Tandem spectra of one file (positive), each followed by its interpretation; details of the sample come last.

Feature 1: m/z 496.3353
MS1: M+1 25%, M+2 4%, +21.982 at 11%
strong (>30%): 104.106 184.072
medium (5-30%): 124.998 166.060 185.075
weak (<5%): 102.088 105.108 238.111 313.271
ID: LPC 16:0, C24H50NO7P, [M+H]+; lysophosphatidylcholine by its class-specific fragments. The spectrum gives chain length, not branching or attachment site. Observed at 4.4 min. Energy setting: 37.
Peak assignments: 104.106: C5H14NO+ | 124.998: C2H6O4P+ | 184.072: C5H15NO4P+

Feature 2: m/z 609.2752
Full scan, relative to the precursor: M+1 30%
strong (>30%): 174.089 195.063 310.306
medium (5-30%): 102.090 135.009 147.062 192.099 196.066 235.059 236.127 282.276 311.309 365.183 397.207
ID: [M+H]+ of C33H40N2O9: Reserpine, COC(=O)C1C2CC3c4[nH]c5cc(OC)ccc5c4CCN3CC2CC(OC(=O)c2cc(OC)c(OC)c(OC)c2)C1OC, or an isomer much like it. Confidence 0.96. Observed at 2.3 min. Energy setting: 46.
Peak assignments: 102.090: C5H12NO+ | 174.089: C11H12NO+ | 195.063: C10H11O4+ | 235.059: C12H11O5+ | 236.127: C13H18NO3+ | 365.183: C22H25N2O3+
Structure candidates for C33H40N2O9 [M+H]+, most likely first: Reserpine, COC(=O)C1C2CC3c4[nH]c5cc(OC)ccc5c4CCN3CC2CC(OC(=O)c2cc(OC)c(OC)c(OC)c2)C1OC 0.36 | Methoserpidine, COC(=O)C1C2CC3c4[nH]c5ccc(OC)cc5c4CCN3CC2CC(OC(=O)c2cc(OC)c(OC)c(OC)c2)C1OC 0.12 | other 0.52

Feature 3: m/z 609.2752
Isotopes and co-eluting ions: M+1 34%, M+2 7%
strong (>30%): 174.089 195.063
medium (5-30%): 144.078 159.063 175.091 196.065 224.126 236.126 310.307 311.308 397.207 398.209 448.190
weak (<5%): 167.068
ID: Level 3: C33H40N2O9 | [M+H]+ | Reserpine or isomer | C1(OC(=O)c2cc(OC)c(OC)c(OC)c2)CC2CN3CCc4c([nH]c5cc(OC)ccc45)C3CC2C(C(=O)OC)C1OC. Observed at 1.6 min. Energy setting: 46.
Peak assignments: 159.063: C7H11O4+ | 167.068: C9H11O3+ | 174.089: C11H12NO+ | 195.063: C10H11O4+ | 224.126: C12H18NO3+ | 236.126: C13H18NO3+ | 398.209: C27H28NO2+

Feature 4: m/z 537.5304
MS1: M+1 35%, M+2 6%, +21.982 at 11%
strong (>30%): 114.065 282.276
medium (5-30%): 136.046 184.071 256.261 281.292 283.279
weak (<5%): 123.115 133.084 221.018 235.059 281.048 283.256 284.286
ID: Ion formula C34H69N2O2+; adduct and structure open. Confidence 0.94. Observed at 3.5 min. Energy setting: 41.
Peak assignments: 256.261: C16H34NO+ | 281.292: C18H37N2+ | 282.276: C18H36NO+

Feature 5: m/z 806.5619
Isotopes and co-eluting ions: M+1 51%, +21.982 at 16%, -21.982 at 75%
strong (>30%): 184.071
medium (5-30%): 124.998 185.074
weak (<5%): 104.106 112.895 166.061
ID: phosphatidylcholine; PC 38:6; C46H80NO8P; [M+H]+. Observed at 2.5 min. Energy setting: 62.
Peak assignments: 124.998: C2H6O4P+ | 184.071: C5H15NO4P+

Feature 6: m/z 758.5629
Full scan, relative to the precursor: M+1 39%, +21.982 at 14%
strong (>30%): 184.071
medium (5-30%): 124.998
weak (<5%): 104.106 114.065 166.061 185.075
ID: Lipid: PC 34:2 (C42H80NO8P, [M+H]+). Only the total of carbons and double bonds is known. Observed at 2.8 min. Energy setting: 58.
Peak assignments: 124.998: C2H6O4P+ | 184.071: C5H15NO4P+

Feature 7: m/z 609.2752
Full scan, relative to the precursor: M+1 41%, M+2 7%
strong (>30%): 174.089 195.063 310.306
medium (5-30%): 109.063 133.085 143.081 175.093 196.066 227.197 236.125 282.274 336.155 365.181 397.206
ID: Tentative: Reserpine (C33H40N2O9, [M+H]+), COC(=O)C1C2CC3c4[nH]c5cc(OC)ccc5c4CCN3CC2CC(OC(=O)c2cc(OC)c(OC)c(OC)c2)C1OC, or a close isomer. Observed at 2.4 min. Energy setting: 46.
Peak assignments: 174.089: C11H12NO+ | 195.063: C10H11O4+ | 336.155: C21H22NO3+ | 397.206: C20H31NO7+•

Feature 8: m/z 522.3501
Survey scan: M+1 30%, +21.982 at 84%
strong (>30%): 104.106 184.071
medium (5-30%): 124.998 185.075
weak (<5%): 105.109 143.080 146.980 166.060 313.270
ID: Ion formula C26H53NO7P+; adduct and structure open. Likely class: Glycerophospholipids. Confidence 1.00. Observed at 4.6 min. Energy setting: 39.
Peak assignments: 104.106: C5H14NO+ | 124.998: C2H6O4P+ | 184.071: C5H15NO4P+

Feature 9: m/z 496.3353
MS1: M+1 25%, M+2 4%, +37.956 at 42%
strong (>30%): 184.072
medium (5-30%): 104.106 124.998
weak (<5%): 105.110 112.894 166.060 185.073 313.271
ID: Level 3: LPC 16:0 | C24H50NO7P | [M+H]+. Observed at 4.7 min. Energy setting: 37.
Peak assignments: 104.106: C5H14NO+ | 124.998: C2H6O4P+ | 184.072: C5H15NO4P+

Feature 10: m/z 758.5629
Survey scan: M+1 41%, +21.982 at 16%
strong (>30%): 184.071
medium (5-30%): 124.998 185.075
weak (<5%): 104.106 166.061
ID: Lipid: PC 34:2 (C42H80NO8P, [M+H]+). Observed at 2.7 min. Energy setting: 58.
Peak assignments: 124.998: C2H6O4P+ | 184.071: C5H15NO4P+

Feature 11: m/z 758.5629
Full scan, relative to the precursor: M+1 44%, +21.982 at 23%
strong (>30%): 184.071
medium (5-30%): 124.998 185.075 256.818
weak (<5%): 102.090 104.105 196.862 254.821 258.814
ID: Fragments are those of a phosphatidylcholine. Mass fits PC 34:2, C42H80NO8P, as [M+H]+. Observed at 2.5 min. Energy setting: 58.
Peak assignments: 102.090: C5H12NO+ | 124.998: C2H6O4P+ | 184.071: C5H15NO4P+

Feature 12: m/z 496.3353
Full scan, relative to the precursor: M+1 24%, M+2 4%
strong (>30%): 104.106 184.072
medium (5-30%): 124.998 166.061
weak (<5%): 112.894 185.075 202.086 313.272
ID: Lipid: LPC 16:0 (C24H50NO7P, [M+H]+). Observed at 4.6 min. Energy setting: 37.
Peak assignments: 104.106: C5H14NO+ | 124.998: C2H6O4P+ | 166.061: C5H13NO3P+ | 184.072: C5H15NO4P+

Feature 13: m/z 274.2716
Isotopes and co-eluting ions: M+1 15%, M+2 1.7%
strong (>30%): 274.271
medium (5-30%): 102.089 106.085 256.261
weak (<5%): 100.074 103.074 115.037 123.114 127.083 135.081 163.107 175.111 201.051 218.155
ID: Ion formula C16H36NO2+; adduct and structure open. Confidence 0.98. Observed at 1.3 min. Energy setting: 19.
Peak assignments: 100.074: C5H10NO+ | 103.074: C5H11O2+ | 106.085: C4H12NO2+ | 256.261: C16H34NO+ (loss of H2O) | 274.271: precursor
Structure candidates, most likely first: Palmitic acid, CCCCCCCCCCCCCCCC(=O)O as [M+NH4]+ 0.26 | Lauryldiethanolamine, CCCCCCCCCCCCN(CCO)CCO as [M+H]+ 0.10 | other 0.64

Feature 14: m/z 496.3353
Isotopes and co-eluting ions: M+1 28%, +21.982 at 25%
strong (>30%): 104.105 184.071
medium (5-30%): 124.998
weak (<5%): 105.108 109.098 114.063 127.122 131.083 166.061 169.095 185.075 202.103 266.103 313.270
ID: LPC 16:0, C24H50NO7P, [M+H]+; lysophosphatidylcholine by its class-specific fragments. Observed at 4.2 min. Energy setting: 37.
Peak assignments: 104.105: C5H14NO+ | 166.061: C5H13NO3P+ | 184.071: C5H15NO4P+

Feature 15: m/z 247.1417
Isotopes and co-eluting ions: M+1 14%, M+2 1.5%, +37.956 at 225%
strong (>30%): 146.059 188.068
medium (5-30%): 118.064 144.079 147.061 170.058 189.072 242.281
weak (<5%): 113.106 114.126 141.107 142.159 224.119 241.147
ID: Ion formula C14H19N2O2+; adduct and structure open. Confidence 1.00. Observed at 4.7 min. Energy setting: 17.
Peak assignments: 113.106: C6H13N2+ | 118.064: C8H8N+ | 144.079: C10H10N+ | 146.059: C9H8NO+ | 188.068: C11H10NO2+ (loss of C3H9N)

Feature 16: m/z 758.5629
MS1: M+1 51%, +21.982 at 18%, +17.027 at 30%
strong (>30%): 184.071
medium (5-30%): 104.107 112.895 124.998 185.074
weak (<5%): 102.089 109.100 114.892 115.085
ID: Fragments are those of a phosphatidylcholine. Mass fits PC 34:2, C42H80NO8P, as [M+H]+. Sum composition; the individual chains are not resolved. Observed at 4.6 min. Energy setting: 58.
Peak assignments: 104.107: C5H14NO+ | 109.100: C8H13+ | 124.998: C2H6O4P+ | 184.071: C5H15NO4P+

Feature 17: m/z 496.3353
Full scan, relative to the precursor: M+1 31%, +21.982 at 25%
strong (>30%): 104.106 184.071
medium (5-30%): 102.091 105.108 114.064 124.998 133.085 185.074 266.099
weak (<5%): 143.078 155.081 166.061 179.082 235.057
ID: LPC 16:0, C24H50NO7P, [M+H]+; lysophosphatidylcholine by its class-specific fragments. Observed at 4.0 min. Energy setting: 37.
Peak assignments: 102.091: C5H12NO+ | 104.106: C5H14NO+ | 124.998: C2H6O4P+ | 166.061: C5H13NO3P+ | 184.071: C5H15NO4P+

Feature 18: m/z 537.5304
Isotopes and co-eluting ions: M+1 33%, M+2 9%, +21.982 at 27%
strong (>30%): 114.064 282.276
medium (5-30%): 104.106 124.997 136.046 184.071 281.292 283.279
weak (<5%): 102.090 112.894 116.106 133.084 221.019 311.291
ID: Likely formula C34H68N2O2 ([M+H]+, ion C34H69N2O2+). Confidence 0.93. Observed at 3.6 min. Energy setting: 41.
Peak assignments: 102.090: C5H12NO+ | 104.106: C5H14NO+ | 116.106: C6H14NO+ | 281.292: C18H37N2+ | 282.276: C18H36NO+ | 311.291: C20H39O2+
Structure candidates for C34H68N2O2 [M+H]+, most likely first: N-[2-(hexadecanoylamino)ethyl]hexadecanamide, CCCCCCCCCCCCCCCC(=O)NCCNC(=O)CCCCCCCCCCCCCCC 0.31 | other 0.69

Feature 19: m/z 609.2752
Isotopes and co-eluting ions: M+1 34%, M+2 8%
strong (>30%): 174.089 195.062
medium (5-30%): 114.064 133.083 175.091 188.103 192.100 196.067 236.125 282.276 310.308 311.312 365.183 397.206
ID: C33H40N2O9, [M+H]+: Reserpine or an isomer (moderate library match). COC(=O)C1C2CC3c4[nH]c5cc(OC)ccc5c4CCN3CC2CC(OC(=O)c2cc(OC)c(OC)c(OC)c2)C1OC. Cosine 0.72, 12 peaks. Observed at 2.7 min. Energy setting: 46.
Peak assignments: 174.089: C11H12NO+ | 192.100: C11H14NO2+ | 195.062: C10H11O4+ | 365.183: C22H25N2O3+

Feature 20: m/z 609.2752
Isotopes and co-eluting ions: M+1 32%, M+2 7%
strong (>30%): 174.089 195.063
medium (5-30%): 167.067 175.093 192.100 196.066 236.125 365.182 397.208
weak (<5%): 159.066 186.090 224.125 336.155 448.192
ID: Neutral formula C33H40N2O9 ([M+H]+); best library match Reserpine, SMILES COC(=O)C1C2CC3c4[nH]c5cc(OC)ccc5c4CCN3CC2CC(OC(=O)c2cc(OC)c(OC)c(OC)c2)C1OC. Observed at 1.4 min. Energy setting: 46.
Peak assignments: 174.089: C11H12NO+ | 186.090: C12H12NO+ | 192.100: C11H14NO2+ | 195.063: C10H11O4+ | 224.125: C12H18NO3+ | 336.155: C21H22NO3+ | 365.182: C22H25N2O3+ | 397.208: C23H29N2O4+ | 448.192: C23H30NO8+

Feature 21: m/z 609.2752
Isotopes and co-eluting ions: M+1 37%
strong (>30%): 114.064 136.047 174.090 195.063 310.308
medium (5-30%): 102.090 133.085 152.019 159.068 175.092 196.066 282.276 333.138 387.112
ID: [M+H]+ of C33H40N2O9: Reserpine, COC(=O)C1C2CC3c4[nH]c5cc(OC)ccc5c4CCN3CC2CC(OC(=O)c2cc(OC)c(OC)c(OC)c2)C1OC, or an isomer much like it. Confidence 0.90. Observed at 3.1 min. Energy setting: 46.
Peak assignments: 102.090: C5H12NO+ | 174.090: C11H12NO+ | 195.063: C10H11O4+ | 333.138: C14H23NO8+•
Structure candidates for C33H40N2O9 [M+H]+, most likely first: Reserpine, COC(=O)C1C2CC3c4[nH]c5cc(OC)ccc5c4CCN3CC2CC(OC(=O)c2cc(OC)c(OC)c(OC)c2)C1OC 0.22 | Methoserpidine, COC(=O)C1C2CC3c4[nH]c5ccc(OC)cc5c4CCN3CC2CC(OC(=O)c2cc(OC)c(OC)c(OC)c2)C1OC 0.12 | other 0.66

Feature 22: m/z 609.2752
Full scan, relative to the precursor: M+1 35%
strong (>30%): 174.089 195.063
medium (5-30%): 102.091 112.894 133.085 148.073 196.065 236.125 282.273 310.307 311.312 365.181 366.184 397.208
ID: [M+H]+ of C33H40N2O9: Reserpine, COC(=O)C1C2CC3c4[nH]c5cc(OC)ccc5c4CCN3CC2CC(OC(=O)c2cc(OC)c(OC)c(OC)c2)C1OC, or an isomer much like it. Confidence 0.95. Observed at 2.2 min. Energy setting: 46.
Peak assignments: 102.091: C5H12NO+ | 174.089: C11H12NO+ | 195.063: C10H11O4+ | 236.125: C13H18NO3+ | 366.184: C26H24NO+ | 397.208: C23H29N2O4+
Structure candidates for C33H40N2O9 [M+H]+, most likely first: Reserpine, COC(=O)C1C2CC3c4[nH]c5cc(OC)ccc5c4CCN3CC2CC(OC(=O)c2cc(OC)c(OC)c(OC)c2)C1OC 0.36 | Methoserpidine, COC(=O)C1C2CC3c4[nH]c5ccc(OC)cc5c4CCN3CC2CC(OC(=O)c2cc(OC)c(OC)c(OC)c2)C1OC 0.12 | other 0.52

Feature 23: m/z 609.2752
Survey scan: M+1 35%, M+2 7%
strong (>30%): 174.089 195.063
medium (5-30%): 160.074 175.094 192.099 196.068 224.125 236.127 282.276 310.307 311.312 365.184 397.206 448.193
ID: Tentative: Reserpine (C33H40N2O9, [M+H]+), COC(=O)C1C2CC3c4[nH]c5cc(OC)ccc5c4CCN3CC2CC(OC(=O)c2cc(OC)c(OC)c(OC)c2)C1OC, or a close isomer. Observed at 4.5 min. Energy setting: 46.
Peak assignments: 160.074: C10H10NO+ | 174.089: C11H12NO+ | 192.099: C11H14NO2+ | 195.063: C10H11O4+ | 224.125: C12H18NO3+ | 236.127: C13H18NO3+ | 365.184: C22H25N2O3+ | 448.193: C23H30NO8+

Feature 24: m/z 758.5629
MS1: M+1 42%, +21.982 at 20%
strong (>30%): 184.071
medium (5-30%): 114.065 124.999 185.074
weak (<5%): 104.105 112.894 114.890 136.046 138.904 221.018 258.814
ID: Lipid: PC 34:2 (C42H80NO8P, [M+H]+). Observed at 3.0 min. Energy setting: 58.
Peak assignments: 124.999: C2H6O4P+ | 184.071: C5H15NO4P+

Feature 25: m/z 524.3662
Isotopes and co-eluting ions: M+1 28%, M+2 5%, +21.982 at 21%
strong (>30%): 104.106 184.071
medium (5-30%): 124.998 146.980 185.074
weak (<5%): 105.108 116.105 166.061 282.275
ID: Ion formula C26H55NO7P+; adduct and structure open. Likely class: Glycerophospholipids. Confidence 1.00. Observed at 4.5 min. Energy setting: 39.
Peak assignments: 104.106: C5H14NO+ | 124.998: C2H6O4P+ | 166.061: C5H13NO3P+ | 184.071: C5H15NO4P+

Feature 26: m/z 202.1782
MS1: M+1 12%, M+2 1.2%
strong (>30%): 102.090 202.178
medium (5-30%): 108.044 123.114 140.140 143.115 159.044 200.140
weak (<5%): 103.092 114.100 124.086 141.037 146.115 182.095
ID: Ion formula C11H24NO2+; adduct and structure open. Confidence 0.97. Observed at 2.2 min. Energy setting: 14.
Peak assignments: 102.090: C5H12NO+ | 202.178: precursor
Structure candidates for C11H23NO2 [M+H]+, most likely first: 4-Hydroxy-1-(2-hydroxyethyl)-2,2,6,6-tetramethylpiperidine, CC1(C)CC(O)CC(C)(C)N1CCO 0.26 | other 0.74

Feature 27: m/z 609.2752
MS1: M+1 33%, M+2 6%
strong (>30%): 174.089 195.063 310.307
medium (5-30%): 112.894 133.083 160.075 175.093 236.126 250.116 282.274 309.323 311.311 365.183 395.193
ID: [M+H]+ of C33H40N2O9: Reserpine, COC(=O)C1C2CC3c4[nH]c5cc(OC)ccc5c4CCN3CC2CC(OC(=O)c2cc(OC)c(OC)c(OC)c2)C1OC, or an isomer much like it. Confidence 0.97. Observed at 0.8 min. Energy setting: 46.
Peak assignments: 160.075: C10H10NO+ | 174.089: C11H12NO+ | 195.063: C10H11O4+ | 236.126: C13H18NO3+ | 365.183: C22H25N2O3+ | 395.193: C23H27N2O4+
Structure candidates for C33H40N2O9 [M+H]+, most likely first: Reserpine, COC(=O)C1C2CC3c4[nH]c5cc(OC)ccc5c4CCN3CC2CC(OC(=O)c2cc(OC)c(OC)c(OC)c2)C1OC 0.37 | Methoserpidine, COC(=O)C1C2CC3c4[nH]c5ccc(OC)cc5c4CCN3CC2CC(OC(=O)c2cc(OC)c(OC)c(OC)c2)C1OC 0.12 | other 0.51

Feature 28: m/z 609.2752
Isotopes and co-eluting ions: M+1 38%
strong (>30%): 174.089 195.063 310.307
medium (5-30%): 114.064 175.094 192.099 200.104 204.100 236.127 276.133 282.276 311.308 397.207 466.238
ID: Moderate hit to Reserpine, c12ccc(OC)cc1[nH]c1c2CCN2CC3CC(OC(=O)c4cc(OC)c(OC)c(OC)c4)C(OC)C(C(=O)OC)C3CC12; C33H40N2O9 as [M+H]+. The formula is firmer than the structure. Observed at 3.8 min. Energy setting: 46.
Peak assignments: 174.089: C11H12NO+ | 192.099: C11H14NO2+ | 195.063: C10H11O4+ | 204.100: C12H14NO2+ | 236.127: C13H18NO3+ | 397.207: C23H29N2O4+

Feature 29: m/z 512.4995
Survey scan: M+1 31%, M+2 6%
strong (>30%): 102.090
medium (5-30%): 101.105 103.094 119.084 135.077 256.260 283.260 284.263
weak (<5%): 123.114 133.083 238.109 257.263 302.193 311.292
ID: Ion formula C32H66NO3+; adduct and structure open. Confidence 0.91. Observed at 1.2 min. Energy setting: 39.
Peak assignments: 102.090: C5H12NO+ | 119.084: C9H11+ | 256.260: C16H34NO+ | 283.260: C18H35O2+

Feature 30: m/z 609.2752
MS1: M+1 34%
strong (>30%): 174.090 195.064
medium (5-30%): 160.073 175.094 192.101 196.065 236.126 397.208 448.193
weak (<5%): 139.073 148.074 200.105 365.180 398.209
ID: Putatively Reserpine (C33H40N2O9, [M+H]+): COC(=O)C1C2CC3c4[nH]c5cc(OC)ccc5c4CCN3CC2CC(OC(=O)c2cc(OC)c(OC)c(OC)c2)C1OC. Observed at 1.2 min. Energy setting: 46.
Peak assignments: 148.074: C9H10NO+ | 174.090: C11H12NO+ | 192.101: C11H14NO2+ | 195.064: C10H11O4+ | 200.105: C13H14NO+ | 236.126: C13H18NO3+ | 397.208: C23H29N2O4+ | 398.209: C27H28NO2+ | 448.193: C23H30NO8+

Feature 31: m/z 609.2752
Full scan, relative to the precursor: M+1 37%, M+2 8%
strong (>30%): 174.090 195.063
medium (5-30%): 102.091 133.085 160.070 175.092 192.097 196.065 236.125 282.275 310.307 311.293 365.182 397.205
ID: Tentative: Reserpine (C33H40N2O9, [M+H]+), c1(OC)cc(C(=O)OC2CC3CN4CCc5c([nH]c6cc(OC)ccc56)C4CC3C(C(=O)OC)C2OC)cc(OC)c1OC, or a close isomer. Observed at 1.7 min. Energy setting: 46.
Peak assignments: 174.090: C11H12NO+ | 195.063: C10H11O4+ | 365.182: C22H25N2O3+

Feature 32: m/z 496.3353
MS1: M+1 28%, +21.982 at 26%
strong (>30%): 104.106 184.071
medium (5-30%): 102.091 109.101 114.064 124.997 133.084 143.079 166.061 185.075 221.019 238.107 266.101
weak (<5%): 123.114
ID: Fragments are those of a lysophosphatidylcholine. Mass fits LPC 16:0, C24H50NO7P, as [M+H]+. Observed at 3.9 min. Energy setting: 37.
Peak assignments: 102.091: C5H12NO+ | 104.106: C5H14NO+ | 109.101: C8H13+ | 166.061: C5H13NO3P+ | 184.071: C5H15NO4P+ | 221.019: C7H10O6P+ | 238.107: C12H16NO4+

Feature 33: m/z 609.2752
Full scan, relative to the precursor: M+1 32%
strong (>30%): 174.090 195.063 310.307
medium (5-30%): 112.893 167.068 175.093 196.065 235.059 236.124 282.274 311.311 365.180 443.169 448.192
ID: [M+H]+ of C33H40N2O9: Reserpine, COC(=O)C1C2CC3c4[nH]c5cc(OC)ccc5c4CCN3CC2CC(OC(=O)c2cc(OC)c(OC)c(OC)c2)C1OC, or an isomer much like it. Confidence 0.96. Observed at 0.1 min. Energy setting: 46.
Peak assignments: 174.090: C11H12NO+ | 195.063: C10H11O4+ | 235.059: C12H11O5+ | 448.192: C23H30NO8+
Structure candidates for C33H40N2O9 [M+H]+, most likely first: Reserpine, COC(=O)C1C2CC3c4[nH]c5cc(OC)ccc5c4CCN3CC2CC(OC(=O)c2cc(OC)c(OC)c(OC)c2)C1OC 0.36 | Methoserpidine, COC(=O)C1C2CC3c4[nH]c5ccc(OC)cc5c4CCN3CC2CC(OC(=O)c2cc(OC)c(OC)c(OC)c2)C1OC 0.12 | other 0.52

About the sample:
Organism: Homo sapiens
Mass spectrometer: Agilent 6550 QTOF
Run details: material: follicular fluid; method: HILIC positive mode; fertility status: Control; sample source: Follicular fluid
Dataset: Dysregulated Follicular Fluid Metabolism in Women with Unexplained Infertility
